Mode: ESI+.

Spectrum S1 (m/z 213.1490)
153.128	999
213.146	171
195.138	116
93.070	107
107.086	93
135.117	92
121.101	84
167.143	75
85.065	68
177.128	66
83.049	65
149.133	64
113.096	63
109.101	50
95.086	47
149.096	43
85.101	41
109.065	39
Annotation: Level 3: related to the [M+H-H2O]+ ion of 3-hydroxy-4-decenoic acid, CCCCCC=CC(O)CC(=O)O, with +C2H4O (+44.0262 Da). That gives C12H21O3+. The formula is firmer than the structure. Observed at 7.0 min.
Fragment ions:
  m/z 83.049 C5H7O+
  m/z 85.065 C5H9O+
  m/z 93.070 C7H9+
  m/z 95.086 C7H11+
  m/z 107.086 C8H11+
  m/z 109.065 C7H9O+
  m/z 109.101 C8H13+
  m/z 113.096 C7H13O+
  m/z 149.096 C10H13O+ (loss of C2H8O2)
  m/z 153.128 C10H17O+ (loss of C2H4O2)
  m/z 167.143 C11H19O+ (loss of CH2O2)
  m/z 177.128 C12H17O+ (loss of 2 H2O)
  m/z 195.138 C12H19O2+ (loss of H2O)

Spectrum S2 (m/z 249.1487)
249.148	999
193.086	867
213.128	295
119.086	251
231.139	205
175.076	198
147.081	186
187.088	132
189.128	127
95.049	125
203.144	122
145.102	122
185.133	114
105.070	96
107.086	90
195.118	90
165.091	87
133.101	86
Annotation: Composition C15H21O3+; not identified further. Estimated probability 1.00. Observed at 6.8 min.
Fragment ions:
  m/z 95.049 C6H7O+
  m/z 105.070 C8H9+
  m/z 107.086 C8H11+
  m/z 119.086 C9H11+
  m/z 133.101 C10H13+
  m/z 145.102 C11H13+
  m/z 147.081 C10H11O+
  m/z 165.091 C10H13O2+ (loss of C5H8O)
  m/z 175.076 C11H11O2+ (loss of C4H10O)
  m/z 185.133 C14H17+ (loss of CH2O2 + H2O)
  m/z 189.128 C13H17O+ (loss of C2H4O2)
  m/z 193.086 C11H13O3+ (loss of C4H8)
  m/z 195.118 C15H15+ (loss of 3 H2O)
  m/z 203.144 C14H19O+ (loss of CH2O2)
  m/z 213.128 C15H17O+ (loss of 2 H2O)
  m/z 231.139 C15H19O2+ (loss of H2O)
  m/z 249.148 precursor

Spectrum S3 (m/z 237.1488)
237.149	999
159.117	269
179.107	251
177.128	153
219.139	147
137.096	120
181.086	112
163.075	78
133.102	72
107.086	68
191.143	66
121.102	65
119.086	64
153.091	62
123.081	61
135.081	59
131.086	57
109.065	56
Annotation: C14H21O3+; most likely C14H20O3 as [M+H]+. No structure assigned. Estimated probability 0.85. Observed at 6.9 min.
Candidates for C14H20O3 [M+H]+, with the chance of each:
  CC(=O)C=C(C)C12OOC(C=C1C)CC2(C)C, p=0.39
  CC(=O)C=C(C)C12OC1(C)C1OC1CC2(C)C, p=0.07
  CC(=O)C=CC12OC1(C)C1(CCC2(C)C)CO1, p=0.05
  other, p=0.49
Fragment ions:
  m/z 107.086 C8H11+
  m/z 109.065 C7H9O+
  m/z 119.086 C9H11+
  m/z 121.102 C9H13+
  m/z 123.081 C8H11O+
  m/z 131.086 C10H11+
  m/z 133.102 C10H13+
  m/z 135.081 C9H11O+
  m/z 137.096 C9H13O+
  m/z 153.091 C9H13O2+ (loss of C5H8O)
  m/z 159.117 C12H15+ (loss of C2H6O3)
  m/z 163.075 C10H11O2+ (loss of C4H10O)
  m/z 177.128 C12H17O+ (loss of C2H4O2)
  m/z 179.107 C11H15O2+ (loss of C3H6O)
  m/z 181.086 C10H13O3+ (loss of C4H8)
  m/z 191.143 C13H19O+ (loss of CH2O2)
  m/z 219.139 C14H19O2+ (loss of H2O)
  m/z 237.149 precursor

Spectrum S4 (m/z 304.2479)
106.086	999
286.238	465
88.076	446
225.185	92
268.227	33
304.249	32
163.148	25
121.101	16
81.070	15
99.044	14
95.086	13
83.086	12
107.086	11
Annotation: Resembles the [M+H]+ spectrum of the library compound (O=C(CCCCCCCCCO)N(CCO)CCO, m/z 276.2169); the precursor differs by +C2H4. Formula C16H33NO4, [M+H]+. The scaffold is a hypothesis. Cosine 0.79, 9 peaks. Observed at 6.7 min.
Fragment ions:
  m/z 81.070 C6H9+
  m/z 83.086 C6H11+
  m/z 88.076 C4H10NO+
  m/z 95.086 C7H11+
  m/z 106.086 C4H12NO2+
  m/z 107.086 C8H11+
  m/z 121.101 C9H13+
  m/z 163.148 C12H19+
  m/z 268.227 C16H30NO2+ (loss of 2 H2O)
  m/z 286.238 C16H32NO3+ (loss of H2O)
  m/z 304.249 precursor

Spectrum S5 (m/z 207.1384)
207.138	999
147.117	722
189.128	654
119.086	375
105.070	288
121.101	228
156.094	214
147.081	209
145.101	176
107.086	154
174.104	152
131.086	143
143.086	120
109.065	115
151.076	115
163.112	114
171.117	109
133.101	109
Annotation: Composition C13H19O2+; not identified further. Estimated probability 1.00. Observed at 7.2 min.
Fragment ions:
  m/z 105.070 C8H9+
  m/z 107.086 C8H11+
  m/z 109.065 C7H9O+ (loss of C6H10O)
  m/z 119.086 C9H11+ (loss of C4H8O2)
  m/z 121.101 C9H13+ (loss of C4H6O2)
  m/z 131.086 C10H11+ (loss of C3H8O2)
  m/z 133.101 C10H13+ (loss of C3H6O2)
  m/z 143.086 C11H11+ (loss of C2H8O2)
  m/z 145.101 C11H13+ (loss of C2H6O2)
  m/z 147.081 C10H11O+ (loss of C3H8O)
  m/z 147.117 C11H15+ (loss of C2H4O2)
  m/z 151.076 C9H11O2+ (loss of C4H8)
  m/z 156.094 C12H12+•
  m/z 163.112 C11H15O+ (loss of C2H4O)
  m/z 171.117 C13H15+ (loss of 2 H2O)
  m/z 174.104 C12H14O+•
  m/z 189.128 C13H17O+ (loss of H2O)
  m/z 207.138 precursor

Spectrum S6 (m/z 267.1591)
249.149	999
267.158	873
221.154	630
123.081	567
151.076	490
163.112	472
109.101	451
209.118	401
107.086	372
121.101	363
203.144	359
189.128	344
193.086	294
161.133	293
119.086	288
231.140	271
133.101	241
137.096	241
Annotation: Unknown. Observed at 6.7 min.

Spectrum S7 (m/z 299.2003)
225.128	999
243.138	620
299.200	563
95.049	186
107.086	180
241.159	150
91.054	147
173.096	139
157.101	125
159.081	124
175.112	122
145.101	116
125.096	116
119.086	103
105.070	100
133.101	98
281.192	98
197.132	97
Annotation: Ion formula probably C20H27O2+. Estimated probability 0.79. Observed at 6.7 min.
Fragment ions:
  m/z 91.054 C7H7+
  m/z 95.049 C6H7O+
  m/z 105.070 C8H9+
  m/z 107.086 C8H11+
  m/z 119.086 C9H11+
  m/z 125.096 C8H13O+
  m/z 133.101 C10H13+
  m/z 145.101 C11H13+
  m/z 157.101 C12H13+
  m/z 159.081 C11H11O+
  m/z 173.096 C12H13O+
  m/z 175.112 C12H15O+
  m/z 197.132 C15H17+
  m/z 225.128 C16H17O+ (loss of C4H10O)
  m/z 241.159 C17H21O+ (loss of C3H6O)
  m/z 243.138 C16H19O2+ (loss of C4H8)
  m/z 299.200 precursor

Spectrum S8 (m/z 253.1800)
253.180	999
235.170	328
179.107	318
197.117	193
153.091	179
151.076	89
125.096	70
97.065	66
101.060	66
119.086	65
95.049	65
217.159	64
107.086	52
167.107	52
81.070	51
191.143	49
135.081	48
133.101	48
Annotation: C15H25O3+; most likely C15H24O3 as [M+H]+. No structure assigned. Estimated probability 0.97. Observed at 7.0 min.
Fragment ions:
  m/z 81.070 C6H9+
  m/z 95.049 C6H7O+
  m/z 97.065 C6H9O+
  m/z 101.060 C5H9O2+
  m/z 107.086 C8H11+
  m/z 119.086 C9H11+
  m/z 125.096 C8H13O+
  m/z 133.101 C10H13+
  m/z 135.081 C9H11O+
  m/z 151.076 C9H11O2+
  m/z 153.091 C9H13O2+
  m/z 167.107 C10H15O2+ (loss of C5H10O)
  m/z 179.107 C11H15O2+ (loss of C4H10O)
  m/z 191.143 C13H19O+ (loss of C2H6O2)
  m/z 197.117 C11H17O3+ (loss of C4H8)
  m/z 217.159 C15H21O+ (loss of 2 H2O)
  m/z 235.170 C15H23O2+ (loss of H2O)
  m/z 253.180 precursor

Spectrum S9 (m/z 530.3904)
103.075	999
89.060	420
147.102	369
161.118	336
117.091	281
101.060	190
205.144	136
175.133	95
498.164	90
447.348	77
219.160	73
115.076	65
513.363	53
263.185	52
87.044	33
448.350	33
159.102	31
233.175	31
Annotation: C25H56NO10+; most likely C25H52O10 as [M+NH4]+. No structure assigned. Likely class: Organooxygen compounds. Estimated probability 0.97. Observed at 7.2 min.
Fragment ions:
  m/z 89.060 C4H9O2+
  m/z 101.060 C5H9O2+
  m/z 103.075 C5H11O2+
  m/z 115.076 C6H11O2+
  m/z 117.091 C6H13O2+
  m/z 147.102 C7H15O3+
  m/z 161.118 C8H17O3+
  m/z 175.133 C9H19O3+
  m/z 205.144 C10H21O4+
  m/z 219.160 C11H23O4+
  m/z 263.185 C13H27O5+
  m/z 513.363 C25H53O10+ (loss of NH3)

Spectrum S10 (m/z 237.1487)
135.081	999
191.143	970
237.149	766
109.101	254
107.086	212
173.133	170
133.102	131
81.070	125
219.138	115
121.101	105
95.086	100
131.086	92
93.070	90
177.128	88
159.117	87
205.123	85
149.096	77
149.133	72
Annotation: Composition C14H21O3+; not identified further. Possibly formed in the source. Estimated probability 1.00. Observed at 7.1 min.
Fragment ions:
  m/z 81.070 C6H9+
  m/z 93.070 C7H9+
  m/z 95.086 C7H11+
  m/z 107.086 C8H11+
  m/z 109.101 C8H13+
  m/z 121.101 C9H13+
  m/z 131.086 C10H11+
  m/z 133.102 C10H13+
  m/z 135.081 C9H11O+
  m/z 149.096 C10H13O+ (loss of C4H8O2)
  m/z 149.133 C11H17+ (loss of C3H4O3)
  m/z 159.117 C12H15+ (loss of C2H6O3)
  m/z 173.133 C13H17+ (loss of CH2O2 + H2O)
  m/z 177.128 C12H17O+ (loss of C2H4O2)
  m/z 191.143 C13H19O+ (loss of CH2O2)
  m/z 205.123 C13H17O2+ (loss of CH4O)
  m/z 219.138 C14H19O2+ (loss of H2O)
  m/z 237.149 precursor

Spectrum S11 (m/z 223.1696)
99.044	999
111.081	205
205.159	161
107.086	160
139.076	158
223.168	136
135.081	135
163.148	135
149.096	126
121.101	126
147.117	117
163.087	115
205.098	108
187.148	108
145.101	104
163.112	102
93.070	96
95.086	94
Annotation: C14H23O2+; most likely C14H22O2 as [M+H]+. No structure assigned. Estimated probability 0.79. Observed at 7.3 min.
Fragment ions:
  m/z 93.070 C7H9+
  m/z 95.086 C7H11+
  m/z 99.044 C5H7O2+
  m/z 107.086 C8H11+
  m/z 111.081 C7H11O+
  m/z 121.101 C9H13+
  m/z 135.081 C9H11O+ (loss of C5H12O)
  m/z 139.076 C8H11O2+ (loss of C6H12)
  m/z 145.101 C11H13+ (loss of C3H10O2)
  m/z 147.117 C11H15+ (loss of C3H8O2)
  m/z 149.096 C10H13O+ (loss of C4H10O)
  m/z 163.112 C11H15O+ (loss of C3H8O)
  m/z 163.148 C12H19+ (loss of C2H4O2)
  m/z 187.148 C14H19+ (loss of 2 H2O)
  m/z 205.159 C14H21O+ (loss of H2O)
  m/z 223.168 precursor

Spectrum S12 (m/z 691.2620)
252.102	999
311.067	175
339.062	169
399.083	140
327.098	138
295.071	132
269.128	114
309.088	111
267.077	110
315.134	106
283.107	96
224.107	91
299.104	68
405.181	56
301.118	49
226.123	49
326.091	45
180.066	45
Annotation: Not annotated. Observed at 6.9 min.

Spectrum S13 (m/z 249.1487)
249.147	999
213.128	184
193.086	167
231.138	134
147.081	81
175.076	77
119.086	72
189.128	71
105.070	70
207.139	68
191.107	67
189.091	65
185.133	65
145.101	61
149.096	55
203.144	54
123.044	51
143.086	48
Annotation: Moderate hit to parthenolide, C=C1C(=O)OC2C1CCC(C)=CCCC1(C)OC21; C15H20O3 as [M+H]+. The formula is firmer than the structure. Ambiguous: Damsin (C=C1C(=O)OC2C1CCC(C)C1CCC(=O)C12C) fits too. Class: Prenol lipids. Observed at 6.7 min.
Fragment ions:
  m/z 105.070 C8H9+
  m/z 119.086 C9H11+
  m/z 143.086 C11H11+
  m/z 145.101 C11H13+
  m/z 147.081 C10H11O+
  m/z 175.076 C11H11O2+ (loss of C4H10O)
  m/z 185.133 C14H17+ (loss of CH2O2 + H2O)
  m/z 189.091 C12H13O2+ (loss of C3H8O)
  m/z 189.128 C13H17O+ (loss of C2H4O2)
  m/z 191.107 C12H15O2+ (loss of C3H6O)
  m/z 203.144 C14H19O+ (loss of CH2O2)
  m/z 213.128 C15H17O+ (loss of 2 H2O)
  m/z 231.138 C15H19O2+ (loss of H2O)
  m/z 249.147 precursor

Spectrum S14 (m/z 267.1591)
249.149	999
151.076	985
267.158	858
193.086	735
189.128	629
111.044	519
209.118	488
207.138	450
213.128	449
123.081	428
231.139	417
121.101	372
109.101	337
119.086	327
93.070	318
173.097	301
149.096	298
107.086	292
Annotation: Composition C15H23O4+; not identified further. Estimated probability 1.00. Observed at 6.6 min.
Fragment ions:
  m/z 93.070 C7H9+
  m/z 107.086 C8H11+
  m/z 109.101 C8H13+
  m/z 111.044 C6H7O2+
  m/z 119.086 C9H11+
  m/z 121.101 C9H13+
  m/z 123.081 C8H11O+
  m/z 149.096 C10H13O+
  m/z 151.076 C9H11O2+
  m/z 173.097 C12H13O+ (loss of C3H10O3)
  m/z 189.128 C13H17O+ (loss of C2H6O3)
  m/z 193.086 C11H13O3+ (loss of C4H10O)
  m/z 207.138 C13H19O2+ (loss of C2H4O2)
  m/z 209.118 C12H17O3+ (loss of C3H6O)
  m/z 213.128 C15H17O+ (loss of 3 H2O)
  m/z 231.139 C15H19O2+ (loss of 2 H2O)
  m/z 249.149 C15H21O3+ (loss of H2O)
  m/z 267.158 precursor

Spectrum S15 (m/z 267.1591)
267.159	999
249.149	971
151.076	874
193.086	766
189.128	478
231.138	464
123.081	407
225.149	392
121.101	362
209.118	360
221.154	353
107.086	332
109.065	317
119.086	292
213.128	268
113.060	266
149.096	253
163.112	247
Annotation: Composition C15H23O4+; not identified further. Estimated probability 1.00. Observed at 7.1 min.
Fragment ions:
  m/z 107.086 C8H11+
  m/z 109.065 C7H9O+
  m/z 113.060 C6H9O2+
  m/z 119.086 C9H11+
  m/z 121.101 C9H13+
  m/z 123.081 C8H11O+
  m/z 149.096 C10H13O+
  m/z 151.076 C9H11O2+
  m/z 163.112 C11H15O+
  m/z 189.128 C13H17O+ (loss of C2H6O3)
  m/z 193.086 C11H13O3+ (loss of C4H10O)
  m/z 209.118 C12H17O3+ (loss of C3H6O)
  m/z 213.128 C15H17O+ (loss of 3 H2O)
  m/z 221.154 C14H21O2+ (loss of CH2O2)
  m/z 225.149 C13H21O3+ (loss of C2H2O)
  m/z 231.138 C15H19O2+ (loss of 2 H2O)
  m/z 249.149 C15H21O3+ (loss of H2O)
  m/z 267.159 precursor

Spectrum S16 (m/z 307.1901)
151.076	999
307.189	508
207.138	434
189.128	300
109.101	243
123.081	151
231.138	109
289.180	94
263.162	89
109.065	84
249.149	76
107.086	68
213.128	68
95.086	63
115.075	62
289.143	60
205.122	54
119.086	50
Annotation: Composition C18H27O4+; not identified further. Estimated probability 0.96. Observed at 7.0 min.
Fragment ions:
  m/z 95.086 C7H11+
  m/z 107.086 C8H11+
  m/z 109.065 C7H9O+
  m/z 109.101 C8H13+
  m/z 115.075 C6H11O2+
  m/z 119.086 C9H11+
  m/z 123.081 C8H11O+
  m/z 151.076 C9H11O2+
  m/z 189.128 C13H17O+
  m/z 205.122 C13H17O2+
  m/z 207.138 C13H19O2+
  m/z 213.128 C15H17O+ (loss of C3H10O3)
  m/z 231.138 C15H19O2+ (loss of C3H8O2)
  m/z 249.149 C15H21O3+ (loss of C3H6O)
  m/z 289.180 C18H25O3+ (loss of H2O)
  m/z 307.189 precursor

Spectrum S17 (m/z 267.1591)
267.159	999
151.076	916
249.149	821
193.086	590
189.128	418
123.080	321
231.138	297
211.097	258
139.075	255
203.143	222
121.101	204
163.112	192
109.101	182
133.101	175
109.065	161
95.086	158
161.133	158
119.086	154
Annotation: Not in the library, but it fragments like parthenolide (C=C1C(=O)OC2C1CCC(C)=CCCC1(C)OC21) offset by +18.0106 = +H2O. That gives C15H23O4+. The scaffold is a hypothesis. Observed at 7.0 min.
Fragment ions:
  m/z 95.086 C7H11+
  m/z 109.065 C7H9O+
  m/z 109.101 C8H13+
  m/z 119.086 C9H11+
  m/z 121.101 C9H13+
  m/z 123.080 C8H11O+
  m/z 133.101 C10H13+
  m/z 139.075 C8H11O2+
  m/z 151.076 C9H11O2+
  m/z 161.133 C12H17+
  m/z 163.112 C11H15O+
  m/z 189.128 C13H17O+ (loss of C2H6O3)
  m/z 193.086 C11H13O3+ (loss of C4H10O)
  m/z 203.143 C14H19O+ (loss of CH2O2 + H2O)
  m/z 231.138 C15H19O2+ (loss of 2 H2O)
  m/z 249.149 C15H21O3+ (loss of H2O)
  m/z 267.159 precursor

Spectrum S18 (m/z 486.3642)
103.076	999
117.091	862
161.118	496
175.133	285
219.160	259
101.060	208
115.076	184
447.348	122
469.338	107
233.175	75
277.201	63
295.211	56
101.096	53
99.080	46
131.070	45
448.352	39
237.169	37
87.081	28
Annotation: C23H52NO9+; most likely C23H48O9 as [M+NH4]+. No structure assigned. Estimated probability 0.99. Observed at 7.1 min.
Fragment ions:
  m/z 99.080 C6H11O+
  m/z 101.060 C5H9O2+
  m/z 101.096 C6H13O+
  m/z 103.076 C5H11O2+
  m/z 115.076 C6H11O2+
  m/z 117.091 C6H13O2+
  m/z 131.070 C6H11O3+
  m/z 161.118 C8H17O3+
  m/z 175.133 C9H19O3+
  m/z 219.160 C11H23O4+
  m/z 233.175 C12H25O4+
  m/z 295.211 C14H31O6+
  m/z 469.338 C23H49O9+ (loss of NH3)

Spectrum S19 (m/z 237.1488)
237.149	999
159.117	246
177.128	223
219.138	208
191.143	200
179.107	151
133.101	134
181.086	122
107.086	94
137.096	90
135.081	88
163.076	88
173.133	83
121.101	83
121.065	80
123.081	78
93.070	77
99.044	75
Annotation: C14H21O3+; most likely C14H20O3 as [M+H]+. No structure assigned. Estimated probability 0.87. Observed at 6.7 min.
Fragment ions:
  m/z 93.070 C7H9+
  m/z 99.044 C5H7O2+
  m/z 107.086 C8H11+
  m/z 121.065 C8H9O+
  m/z 121.101 C9H13+
  m/z 123.081 C8H11O+
  m/z 133.101 C10H13+
  m/z 135.081 C9H11O+
  m/z 137.096 C9H13O+
  m/z 159.117 C12H15+ (loss of C2H6O3)
  m/z 163.076 C10H11O2+ (loss of C4H10O)
  m/z 173.133 C13H17+ (loss of CH2O2 + H2O)
  m/z 177.128 C12H17O+ (loss of C2H4O2)
  m/z 179.107 C11H15O2+ (loss of C3H6O)
  m/z 181.086 C10H13O3+ (loss of C4H8)
  m/z 191.143 C13H19O+ (loss of CH2O2)
  m/z 219.138 C14H19O2+ (loss of H2O)
  m/z 237.149 precursor

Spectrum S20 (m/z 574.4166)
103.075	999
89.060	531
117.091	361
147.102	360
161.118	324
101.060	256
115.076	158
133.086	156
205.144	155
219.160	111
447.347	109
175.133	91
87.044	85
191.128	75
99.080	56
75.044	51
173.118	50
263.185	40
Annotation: C27H60NO11+; most likely C27H56O11 as [M+NH4]+. No structure assigned. Likely class: Organooxygen compounds. Estimated probability 0.97. Observed at 7.1 min.
Fragment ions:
  m/z 75.044 C3H7O2+
  m/z 87.044 C4H7O2+
  m/z 89.060 C4H9O2+
  m/z 99.080 C6H11O+
  m/z 101.060 C5H9O2+
  m/z 103.075 C5H11O2+
  m/z 115.076 C6H11O2+
  m/z 117.091 C6H13O2+
  m/z 133.086 C6H13O3+
  m/z 147.102 C7H15O3+
  m/z 161.118 C8H17O3+
  m/z 173.118 C9H17O3+
  m/z 175.133 C9H19O3+
  m/z 191.128 C9H19O4+
  m/z 205.144 C10H21O4+
  m/z 219.160 C11H23O4+
  m/z 263.185 C13H27O5+

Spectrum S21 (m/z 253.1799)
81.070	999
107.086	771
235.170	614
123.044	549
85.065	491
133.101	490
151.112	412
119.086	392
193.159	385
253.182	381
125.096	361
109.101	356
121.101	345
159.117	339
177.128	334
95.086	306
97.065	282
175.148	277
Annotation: Level 3: related to the [M+H]+ ion of b-Caryophyllene oxide, C=C1CCC2OC2(C)CCC2C1CC2(C)C, with +O2 (+31.9898 Da). So [M+H]+ of C15H24O3. The link is tentative. Observed at 6.8 min.
Fragment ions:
  m/z 81.070 C6H9+
  m/z 85.065 C5H9O+
  m/z 95.086 C7H11+
  m/z 97.065 C6H9O+
  m/z 107.086 C8H11+
  m/z 109.101 C8H13+
  m/z 119.086 C9H11+
  m/z 121.101 C9H13+
  m/z 123.044 C7H7O2+
  m/z 125.096 C8H13O+
  m/z 133.101 C10H13+
  m/z 151.112 C10H15O+
  m/z 159.117 C12H15+ (loss of C3H10O3)
  m/z 175.148 C13H19+ (loss of C2H6O3)
  m/z 235.170 C15H23O2+ (loss of H2O)
  m/z 253.182 precursor

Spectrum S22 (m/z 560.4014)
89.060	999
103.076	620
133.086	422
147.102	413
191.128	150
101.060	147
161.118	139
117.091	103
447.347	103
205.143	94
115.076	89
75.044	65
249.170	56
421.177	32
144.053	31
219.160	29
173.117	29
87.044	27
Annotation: C26H58NO11+; most likely C26H54O11 as [M+NH4]+. No structure assigned. Likely class: Organooxygen compounds. Estimated probability 0.96. Observed at 6.7 min.
Fragment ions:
  m/z 75.044 C3H7O2+
  m/z 89.060 C4H9O2+
  m/z 101.060 C5H9O2+
  m/z 103.076 C5H11O2+
  m/z 115.076 C6H11O2+
  m/z 117.091 C6H13O2+
  m/z 133.086 C6H13O3+
  m/z 147.102 C7H15O3+
  m/z 161.118 C8H17O3+
  m/z 191.128 C9H19O4+
  m/z 205.143 C10H21O4+
  m/z 249.170 C12H25O5+

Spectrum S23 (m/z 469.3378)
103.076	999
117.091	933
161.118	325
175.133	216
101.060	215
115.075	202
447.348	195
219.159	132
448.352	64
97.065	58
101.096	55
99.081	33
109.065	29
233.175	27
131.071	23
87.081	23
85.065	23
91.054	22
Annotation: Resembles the [M+H]+ spectrum of PPG (7) (CC(O)COC(C)COC(C)COC(C)COC(C)COC(C)COC(C)CO, m/z 425.3109); the precursor differs by +C2H4O. That gives C23H48O9 ([M+H]+). The formula is firmer than the structure. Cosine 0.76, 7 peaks. Observed at 7.0 min.
Fragment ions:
  m/z 99.081 C6H11O+
  m/z 101.060 C5H9O2+
  m/z 103.076 C5H11O2+
  m/z 115.075 C6H11O2+
  m/z 117.091 C6H13O2+
  m/z 161.118 C8H17O3+
  m/z 175.133 C9H19O3+
  m/z 219.159 C11H23O4+
  m/z 233.175 C12H25O4+

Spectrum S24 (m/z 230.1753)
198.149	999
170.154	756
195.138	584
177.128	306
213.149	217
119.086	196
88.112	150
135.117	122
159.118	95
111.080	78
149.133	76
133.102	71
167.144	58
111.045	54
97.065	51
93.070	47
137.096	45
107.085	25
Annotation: Composition C12H24NO3+; not identified further. Estimated probability 1.00. Observed at 7.1 min.
Fragment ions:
  m/z 88.112 C5H14N+
  m/z 93.070 C7H9+
  m/z 97.065 C6H9O+
  m/z 111.045 C6H7O2+
  m/z 111.080 C7H11O+
  m/z 119.086 C9H11+
  m/z 133.102 C10H13+ (loss of C2H11NO3)
  m/z 135.117 C10H15+ (loss of C2H9NO3)
  m/z 137.096 C9H13O+ (loss of C3H11NO2)
  m/z 149.133 C11H17+ (loss of CH7NO3)
  m/z 159.118 C12H15+ (loss of H9NO3)
  m/z 167.144 C11H19O+ (loss of CH5NO2)
  m/z 170.154 C10H20NO+ (loss of C2H4O2)
  m/z 177.128 C12H17O+ (loss of 2 H2O + NH3)
  m/z 195.138 C12H19O2+ (loss of H2O + NH3)
  m/z 198.149 C11H20NO2+ (loss of CH4O)
  m/z 213.149 C12H21O3+ (loss of NH3)

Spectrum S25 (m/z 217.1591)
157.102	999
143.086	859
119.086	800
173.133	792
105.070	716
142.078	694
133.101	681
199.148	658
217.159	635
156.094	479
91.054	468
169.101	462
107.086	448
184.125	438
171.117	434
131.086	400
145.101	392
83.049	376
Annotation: Composition C15H21O+; not identified further. Estimated probability 1.00. Observed at 7.3 min.
Fragment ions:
  m/z 83.049 C5H7O+
  m/z 91.054 C7H7+
  m/z 105.070 C8H9+
  m/z 107.086 C8H11+
  m/z 119.086 C9H11+ (loss of C6H10O)
  m/z 131.086 C10H11+ (loss of C5H10O)
  m/z 133.101 C10H13+ (loss of C5H8O)
  m/z 142.078 C11H10+•
  m/z 143.086 C11H11+ (loss of C4H10O)
  m/z 145.101 C11H13+ (loss of C4H8O)
  m/z 156.094 C12H12+•
  m/z 157.102 C12H13+ (loss of C3H8O)
  m/z 169.101 C13H13+ (loss of C2H8O)
  m/z 171.117 C13H15+ (loss of C2H6O)
  m/z 173.133 C13H17+ (loss of C2H4O)
  m/z 184.125 C14H16+•
  m/z 199.148 C15H19+ (loss of H2O)
  m/z 217.159 precursor

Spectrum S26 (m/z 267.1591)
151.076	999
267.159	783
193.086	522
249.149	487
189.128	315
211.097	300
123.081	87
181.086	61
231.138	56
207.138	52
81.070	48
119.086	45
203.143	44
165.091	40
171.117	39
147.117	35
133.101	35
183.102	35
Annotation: Composition C15H23O4+; not identified further. Estimated probability 1.00. Observed at 6.9 min.
Fragment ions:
  m/z 81.070 C6H9+
  m/z 119.086 C9H11+
  m/z 123.081 C8H11O+
  m/z 151.076 C9H11O2+
  m/z 181.086 C10H13O3+ (loss of C5H10O)
  m/z 189.128 C13H17O+ (loss of C2H6O3)
  m/z 193.086 C11H13O3+ (loss of C4H10O)
  m/z 203.143 C14H19O+ (loss of CH2O2 + H2O)
  m/z 207.138 C13H19O2+ (loss of C2H4O2)
  m/z 211.097 C11H15O4+ (loss of C4H8)
  m/z 231.138 C15H19O2+ (loss of 2 H2O)
  m/z 249.149 C15H21O3+ (loss of H2O)
  m/z 267.159 precursor

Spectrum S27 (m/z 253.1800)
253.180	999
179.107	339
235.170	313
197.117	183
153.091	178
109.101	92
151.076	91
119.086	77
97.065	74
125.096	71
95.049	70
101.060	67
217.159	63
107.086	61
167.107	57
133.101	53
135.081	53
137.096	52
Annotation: C15H25O3+; most likely C15H24O3 as [M+H]+. No structure assigned. Estimated probability 0.97. Observed at 7.2 min.
Fragment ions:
  m/z 95.049 C6H7O+
  m/z 97.065 C6H9O+
  m/z 101.060 C5H9O2+
  m/z 107.086 C8H11+
  m/z 109.101 C8H13+
  m/z 119.086 C9H11+
  m/z 125.096 C8H13O+
  m/z 133.101 C10H13+
  m/z 135.081 C9H11O+
  m/z 137.096 C9H13O+
  m/z 151.076 C9H11O2+
  m/z 153.091 C9H13O2+
  m/z 167.107 C10H15O2+ (loss of C5H10O)
  m/z 179.107 C11H15O2+ (loss of C4H10O)
  m/z 197.117 C11H17O3+ (loss of C4H8)
  m/z 217.159 C15H21O+ (loss of 2 H2O)
  m/z 235.170 C15H23O2+ (loss of H2O)
  m/z 253.180 precursor

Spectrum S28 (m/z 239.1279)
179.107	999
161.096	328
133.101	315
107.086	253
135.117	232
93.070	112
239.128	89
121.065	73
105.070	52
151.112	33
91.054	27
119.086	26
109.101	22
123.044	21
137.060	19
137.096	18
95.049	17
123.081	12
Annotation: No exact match. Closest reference: Loliolide, CC1(C)CC(O)CC2(C)OC(=O)C=C12 ([M+H]+ 197.1172), shifted by +42.0106 (+C2H2O). So [M+H]+ of C13H18O4. Reads as an acetyl group added. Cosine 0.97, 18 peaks. Observed at 7.3 min.
Fragment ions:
  m/z 91.054 C7H7+
  m/z 93.070 C7H9+
  m/z 95.049 C6H7O+
  m/z 105.070 C8H9+
  m/z 107.086 C8H11+
  m/z 109.101 C8H13+
  m/z 119.086 C9H11+
  m/z 121.065 C8H9O+
  m/z 123.044 C7H7O2+
  m/z 123.081 C8H11O+
  m/z 133.101 C10H13+
  m/z 135.117 C10H15+
  m/z 137.060 C8H9O2+
  m/z 137.096 C9H13O+
  m/z 151.112 C10H15O+ (loss of C3H4O3)
  m/z 161.096 C11H13O+ (loss of C2H6O3)
  m/z 179.107 C11H15O2+ (loss of C2H4O2)
  m/z 239.128 precursor

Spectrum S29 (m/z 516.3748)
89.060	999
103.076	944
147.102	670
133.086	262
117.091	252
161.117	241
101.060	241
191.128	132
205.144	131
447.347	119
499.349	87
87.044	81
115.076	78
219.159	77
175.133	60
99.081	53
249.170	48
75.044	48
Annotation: C24H54NO10+; most likely C24H50O10 as [M+NH4]+. No structure assigned. Likely class: Organooxygen compounds. Estimated probability 0.99. Observed at 6.6 min.
Fragment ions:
  m/z 75.044 C3H7O2+
  m/z 87.044 C4H7O2+
  m/z 89.060 C4H9O2+
  m/z 99.081 C6H11O+
  m/z 101.060 C5H9O2+
  m/z 103.076 C5H11O2+
  m/z 115.076 C6H11O2+
  m/z 117.091 C6H13O2+
  m/z 133.086 C6H13O3+
  m/z 147.102 C7H15O3+
  m/z 161.117 C8H17O3+
  m/z 175.133 C9H19O3+
  m/z 191.128 C9H19O4+
  m/z 205.144 C10H21O4+
  m/z 219.159 C11H23O4+
  m/z 249.170 C12H25O5+
  m/z 499.349 C24H51O10+ (loss of NH3)

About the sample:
Organism: Pseudo-nitzschia galaxiae
Instrument: Q-Exactive
Study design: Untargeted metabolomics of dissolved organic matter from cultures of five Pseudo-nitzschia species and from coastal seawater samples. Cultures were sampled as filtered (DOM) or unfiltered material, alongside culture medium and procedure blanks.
Material: culture dissolved organic matter
Extract: filtered (DOM)
Title: Pseudonitzschia Metabolomes
Accession: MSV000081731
